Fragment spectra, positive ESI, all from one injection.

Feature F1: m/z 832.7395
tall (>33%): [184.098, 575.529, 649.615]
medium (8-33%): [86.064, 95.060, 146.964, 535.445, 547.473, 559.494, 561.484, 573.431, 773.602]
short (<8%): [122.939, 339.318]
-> Level 3: TG 49:3 | C52H94O6 | [M+NH4]+. Retention time: 2416 s.
Peaks: 559.494 C36H65NO3+• | 561.484 C36H65O4+

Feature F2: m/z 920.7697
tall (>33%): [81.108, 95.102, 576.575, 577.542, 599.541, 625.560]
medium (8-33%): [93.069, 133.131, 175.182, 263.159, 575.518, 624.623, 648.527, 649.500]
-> Ion formula C59H102NO6+; adduct and structure open. Class: Glycerolipids. Retention time: 2384 s.
Peaks: 93.069 C7H9+ | 575.518 C41H67O+ | 599.541 C43H69N+•

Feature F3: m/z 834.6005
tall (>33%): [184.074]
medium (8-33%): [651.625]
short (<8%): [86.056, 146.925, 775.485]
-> phosphatidylcholine; PC 40:6; C48H84NO8P; [M+H]+. Retention time: 2299 s.

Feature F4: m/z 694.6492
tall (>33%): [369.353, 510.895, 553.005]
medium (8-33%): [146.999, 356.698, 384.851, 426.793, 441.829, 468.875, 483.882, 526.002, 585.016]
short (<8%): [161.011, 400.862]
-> cholesteryl ester; CE 20:2; C47H80O2; [M+NH4]+. Retention time: 2629 s.

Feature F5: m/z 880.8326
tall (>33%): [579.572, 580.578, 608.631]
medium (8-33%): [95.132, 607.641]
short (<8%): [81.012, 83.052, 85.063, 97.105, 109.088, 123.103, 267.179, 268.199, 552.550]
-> Ion formula C55H110NO6+; adduct and structure open. Retention time: 2753 s.
Peaks: 267.179 C12H27O6+ | 608.631 C40H82NO2+

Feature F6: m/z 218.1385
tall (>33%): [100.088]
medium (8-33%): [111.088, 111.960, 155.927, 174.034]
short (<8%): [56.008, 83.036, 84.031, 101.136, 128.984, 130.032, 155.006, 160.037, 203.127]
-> Ion formula C10H20NO4+; adduct and structure open. Class: Carboxylic acids and derivatives. Retention time: 2322 s.

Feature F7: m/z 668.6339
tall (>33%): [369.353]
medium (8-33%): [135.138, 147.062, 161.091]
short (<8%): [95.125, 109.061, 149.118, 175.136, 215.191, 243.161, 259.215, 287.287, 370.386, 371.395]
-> [M+NH4]+ of CE 18:1, C45H78O2 (rule-based lipid annotation). Retention time: 2652 s.

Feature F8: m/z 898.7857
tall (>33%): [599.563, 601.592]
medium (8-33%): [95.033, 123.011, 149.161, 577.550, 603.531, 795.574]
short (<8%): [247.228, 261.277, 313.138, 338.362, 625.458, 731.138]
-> Ion formula C57H104NO6+; adduct and structure open. Class: Glycerolipids. Retention time: 2830 s.
Peaks: 95.033 C2H7O4+ | 599.563 C40H73NO2+• | 601.592 C41H77O2+ | 603.531 C39H71O4+

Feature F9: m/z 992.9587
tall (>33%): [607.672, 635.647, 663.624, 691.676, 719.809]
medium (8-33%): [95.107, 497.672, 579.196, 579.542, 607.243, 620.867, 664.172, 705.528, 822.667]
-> Lipid: TG 60:0 (C63H122O6, [M+NH4]+). Retention time: 2960 s.
Peaks: 607.672 C42H87O+

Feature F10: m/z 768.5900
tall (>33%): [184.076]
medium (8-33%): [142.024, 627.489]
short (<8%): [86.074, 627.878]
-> Ion formula C44H83NO7P+; adduct and structure open. Retention time: 2629 s.
Peaks: 184.076 C12H10NO+

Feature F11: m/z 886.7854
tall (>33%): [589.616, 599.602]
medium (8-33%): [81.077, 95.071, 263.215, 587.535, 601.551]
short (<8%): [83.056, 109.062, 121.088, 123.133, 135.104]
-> Ion formula C56H104NO6+; adduct and structure open. Retention time: 2495 s.

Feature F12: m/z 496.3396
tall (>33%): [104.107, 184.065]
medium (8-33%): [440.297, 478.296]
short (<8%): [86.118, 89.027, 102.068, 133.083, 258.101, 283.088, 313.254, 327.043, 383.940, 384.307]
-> Ion formula C24H51NO7P+; adduct and structure open. Retention time: 2809 s.
Peaks: 104.107 C5H14NO+

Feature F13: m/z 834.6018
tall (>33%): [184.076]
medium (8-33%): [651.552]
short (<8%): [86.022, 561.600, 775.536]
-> Ion C48H85NO8P+, likely [M+H]+ of C48H84NO8P; structure open. Retention time: 2800 s.
Peaks: 184.076 C12H10NO+

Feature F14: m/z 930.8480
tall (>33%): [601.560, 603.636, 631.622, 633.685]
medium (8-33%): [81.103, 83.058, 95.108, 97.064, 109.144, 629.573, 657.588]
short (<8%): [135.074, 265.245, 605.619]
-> Ion formula C59H112NO6+; adduct and structure open. Retention time: 2693 s.
Peaks: 97.064 C6H9O+ | 629.573 C41H75NO3+•

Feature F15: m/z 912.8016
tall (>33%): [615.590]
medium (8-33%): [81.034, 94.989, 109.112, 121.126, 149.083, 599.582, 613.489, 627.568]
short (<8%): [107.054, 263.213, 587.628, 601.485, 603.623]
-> Ion formula C58H106NO6+; adduct and structure open. Retention time: 2489 s.
Peaks: 81.034 C5H5O+ | 615.590 C38H79O5+ | 627.568 C42H75O3+

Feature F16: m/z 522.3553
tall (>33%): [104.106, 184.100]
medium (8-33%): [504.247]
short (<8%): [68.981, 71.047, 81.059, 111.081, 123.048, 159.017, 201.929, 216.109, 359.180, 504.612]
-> Ion formula C26H53NO7P+; adduct and structure open. Retention time: 2301 s.
Peaks: 104.106 C5H14NO+

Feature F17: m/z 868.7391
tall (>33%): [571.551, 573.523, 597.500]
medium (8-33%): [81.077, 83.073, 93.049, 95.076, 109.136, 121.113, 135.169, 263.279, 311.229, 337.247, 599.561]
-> Ion formula C55H98NO6+; adduct and structure open. Class: Glycerolipids. Retention time: 2283 s.
Peaks: 573.523 C38H69O3+ | 599.561 C37H75O5+

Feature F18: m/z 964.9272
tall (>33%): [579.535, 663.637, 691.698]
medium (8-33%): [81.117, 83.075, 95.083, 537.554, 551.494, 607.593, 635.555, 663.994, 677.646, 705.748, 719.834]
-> Lipid: TG 58:0 (C61H118O6, [M+NH4]+). Retention time: 2916 s.
Peaks: 579.535 C37H71O4+ | 705.748 C48H97O2+

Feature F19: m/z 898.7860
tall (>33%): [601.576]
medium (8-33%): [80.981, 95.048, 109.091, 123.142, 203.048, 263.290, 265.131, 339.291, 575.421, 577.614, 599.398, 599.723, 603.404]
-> Ion formula C57H104NO6+; adduct and structure open. Retention time: 2877 s.
Peaks: 80.981 HO5+ | 95.048 C6H7O+ | 265.131 C14H19NO4+• | 339.291 C24H37N+• | 601.576 C37H77O5+

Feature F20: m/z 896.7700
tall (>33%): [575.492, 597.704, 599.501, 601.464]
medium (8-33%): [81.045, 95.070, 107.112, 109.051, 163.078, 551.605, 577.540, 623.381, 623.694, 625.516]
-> Lipid: TG 54:6 (C57H98O6, [M+NH4]+). Retention time: 2511 s.
Peaks: 109.051 C6H7NO+• | 599.501 C39H67O4+ | 625.516 C41H69O4+

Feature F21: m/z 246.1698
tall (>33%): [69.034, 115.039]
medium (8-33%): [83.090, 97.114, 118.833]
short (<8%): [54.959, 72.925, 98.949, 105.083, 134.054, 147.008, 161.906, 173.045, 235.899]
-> Ion formula C12H24NO4+; adduct and structure open. Retention time: 2815 s.
Peaks: 69.034 C4H5O+ | 115.039 C5H7O3+

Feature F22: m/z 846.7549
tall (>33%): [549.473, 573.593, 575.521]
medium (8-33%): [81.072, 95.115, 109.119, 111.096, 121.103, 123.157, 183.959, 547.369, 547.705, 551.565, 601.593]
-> Ion formula C53H100NO6+; adduct and structure open. Class: Glycerolipids. Retention time: 2534 s.
Peaks: 549.473 C34H63NO4+• | 573.593 C40H77O+ | 575.521 C34H71O6+

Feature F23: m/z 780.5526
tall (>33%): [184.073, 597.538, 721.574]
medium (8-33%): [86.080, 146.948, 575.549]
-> Lipid: PC 36:5 (C44H78NO8P, [M+H]+). Sum composition; the individual chains are not resolved. Retention time: 2564 s.
Peaks: 146.948 C3O5P+ | 184.073 C5H15NO4P+

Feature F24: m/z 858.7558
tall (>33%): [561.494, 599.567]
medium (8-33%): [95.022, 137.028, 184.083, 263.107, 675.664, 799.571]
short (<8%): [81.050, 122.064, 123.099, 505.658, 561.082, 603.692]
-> Ion formula C54H100NO6+; adduct and structure open. Retention time: 2376 s.
Peaks: 675.664 C45H87O3+

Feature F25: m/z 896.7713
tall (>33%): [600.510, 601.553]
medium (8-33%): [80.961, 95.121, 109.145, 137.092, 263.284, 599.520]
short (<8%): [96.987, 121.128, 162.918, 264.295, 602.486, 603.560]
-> Ion formula probably C57H102NO6+. Retention time: 2359 s.
Peaks: 600.510 C39H68O4+• | 601.553 C40H73O3+

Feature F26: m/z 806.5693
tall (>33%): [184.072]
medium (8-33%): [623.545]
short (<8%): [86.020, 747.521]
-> Level 3: PC 38:6 | C46H80NO8P | [M+H]+. Retention time: 2431 s.
Peaks: 184.072 C5H15NO4P+

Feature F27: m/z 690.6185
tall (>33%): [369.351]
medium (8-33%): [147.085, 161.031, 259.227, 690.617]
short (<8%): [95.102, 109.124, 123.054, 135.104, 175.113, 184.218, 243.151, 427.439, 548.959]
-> Fragments are those of a cholesteryl ester. Mass fits CE 20:4, C47H76O2, as [M+NH4]+. Retention time: 2888 s.
Peaks: 369.351 C27H45+ | 690.617 precursor

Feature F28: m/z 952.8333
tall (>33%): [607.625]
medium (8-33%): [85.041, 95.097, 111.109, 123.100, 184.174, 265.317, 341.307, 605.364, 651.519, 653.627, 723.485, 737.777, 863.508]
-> Ion formula C61H110NO6+; adduct and structure open. Retention time: 2646 s.
Peaks: 341.307 C24H39N+• | 651.519 C42H69NO4+• | 737.777 C52H99N+•

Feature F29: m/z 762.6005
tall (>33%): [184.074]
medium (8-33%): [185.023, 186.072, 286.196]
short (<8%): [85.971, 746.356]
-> PC 34:0, C42H84NO8P, [M+H]+; phosphatidylcholine by its class-specific fragments. Retention time: 2369 s.

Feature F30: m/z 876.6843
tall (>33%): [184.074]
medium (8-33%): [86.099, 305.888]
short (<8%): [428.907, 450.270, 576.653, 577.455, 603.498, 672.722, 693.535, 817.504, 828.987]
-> Level 3: PC O-44:6 | C52H94NO7P | [M+H]+. Retention time: 2116 s.

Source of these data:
Sample origin: Homo sapiens
Mass spectrometer: Orbitrap Eclipse
Sample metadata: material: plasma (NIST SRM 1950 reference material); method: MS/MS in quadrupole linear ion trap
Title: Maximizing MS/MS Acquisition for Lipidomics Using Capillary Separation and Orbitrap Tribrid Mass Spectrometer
